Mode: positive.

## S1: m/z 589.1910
167.034=0.01 = C8H7O4+;
177.056=0.01;
185.044=0.01 = C8H9O5+;
203.084=0.02;
205.047=0.08 = C9H10NaO4+;
206.052=0.01;
217.050=0.01 = C12H9O4+;
232.074=0.02 = C13H12O4+•;
235.059=0.01 = C12H11O5+;
250.081=0.06 = C11H15NaO5+•;
251.088=0.08 = C11H16NaO5+;
252.095=0.01;
361.090=0.09 = C16H18NaO8+;
362.097=0.01 = C16H19NaO8+•;
427.145=0.02;
428.146=0.01;
485.148=0.01;
589.189=1.00 = C27H34NaO13+ precursor
Assignment: Ion C27H34NaO13+, likely [M+Na]+ of C27H34O13; structure open. Eluted at 2.5 min.
Ranked candidates for C27H34O13 [M+Na]+: COc1cc(C=CC(=O)OCC2OC(Oc3c(OC)cc(CC(O)CO)cc3OC)C(O)C(O)C2O)ccc1O (in silico), p=14% | not listed, p=86%

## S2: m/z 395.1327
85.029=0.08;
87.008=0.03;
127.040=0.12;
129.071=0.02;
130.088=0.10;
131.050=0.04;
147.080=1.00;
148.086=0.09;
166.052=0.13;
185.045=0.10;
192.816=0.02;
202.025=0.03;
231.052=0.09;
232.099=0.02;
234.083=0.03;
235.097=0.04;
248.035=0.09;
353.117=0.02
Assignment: No confident match or formula. Eluted at 2.6 min.

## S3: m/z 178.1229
88.022=0.02;
91.054=0.14 = C7H7+ (C4H9NO lost);
95.049=0.02 = C6H7O+ (C5H9N lost);
97.991=0.05;
116.002=0.05;
117.033=0.02;
119.049=0.45 = C8H7O+ (C3H9N lost);
120.052=0.05;
122.060=0.03 = C7H8NO+ (C4H8 lost);
135.032=0.03;
145.028=0.05;
146.032=0.03;
150.055=0.27;
151.058=0.04;
155.975=0.01;
162.055=0.01;
165.042=0.04;
178.123=1.00 = C11H16NO+ precursor
Assignment: Composition C11H16NO+; not identified further. Eluted at 2.6 min.

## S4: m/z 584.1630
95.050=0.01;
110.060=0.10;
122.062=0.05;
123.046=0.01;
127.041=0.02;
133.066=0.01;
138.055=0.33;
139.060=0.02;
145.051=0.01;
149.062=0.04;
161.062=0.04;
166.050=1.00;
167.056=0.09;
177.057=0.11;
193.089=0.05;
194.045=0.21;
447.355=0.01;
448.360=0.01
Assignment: Unassigned. Eluted at 2.7 min.

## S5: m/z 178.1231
88.022=0.02;
91.054=0.16 = C7H7+ (C4H9NO lost);
92.058=0.01;
95.049=0.02 = C6H7O+ (C5H9N lost);
97.991=0.07;
116.002=0.06;
119.049=0.49 = C8H7O+ (C3H9N lost);
120.052=0.05;
121.065=0.02;
122.060=0.02 = C7H8NO+ (C4H8 lost);
134.012=0.01;
135.031=0.02;
140.048=0.01;
150.055=0.27;
151.059=0.03;
155.974=0.01;
165.042=0.03;
178.123=1.00 = C11H16NO+ precursor
Assignment: Composition C11H16NO+; not identified further. Eluted at 2.8 min.

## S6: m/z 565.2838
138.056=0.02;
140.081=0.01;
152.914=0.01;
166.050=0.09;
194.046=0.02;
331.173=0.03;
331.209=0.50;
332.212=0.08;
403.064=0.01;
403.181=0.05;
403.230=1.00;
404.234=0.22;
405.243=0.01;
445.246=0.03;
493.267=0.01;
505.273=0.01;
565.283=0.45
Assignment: Unassigned. Eluted at 2.8 min.

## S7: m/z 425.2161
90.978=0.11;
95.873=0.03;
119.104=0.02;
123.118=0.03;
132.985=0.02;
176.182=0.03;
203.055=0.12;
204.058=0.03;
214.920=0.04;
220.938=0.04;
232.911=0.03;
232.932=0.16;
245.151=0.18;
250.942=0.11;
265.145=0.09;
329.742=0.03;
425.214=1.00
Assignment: No annotation. Eluted at 3.0 min.

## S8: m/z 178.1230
88.022=0.02;
91.054=0.14 = C7H7+ (C4H9NO lost);
92.058=0.01;
95.049=0.02 = C6H7O+ (C5H9N lost);
97.991=0.08;
116.002=0.06;
119.049=0.46 = C8H7O+ (C3H9N lost);
120.052=0.05;
122.060=0.02 = C7H8NO+ (C4H8 lost);
134.012=0.01;
135.031=0.02;
140.047=0.01;
150.055=0.26;
151.059=0.03;
155.974=0.01;
162.055=0.01;
165.042=0.02;
178.123=1.00 = C11H16NO+ precursor
Assignment: Composition C11H16NO+; not identified further. Eluted at 3.0 min.

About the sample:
Sample origin: Zea mays
Instrument: Q-Exactive
Preparation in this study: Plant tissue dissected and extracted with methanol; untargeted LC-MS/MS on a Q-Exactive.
Sample: material: corn plant tissue; extract: methanol; treatment: untreated control
Data set: Corn-Bacillus Interaction V
Tags: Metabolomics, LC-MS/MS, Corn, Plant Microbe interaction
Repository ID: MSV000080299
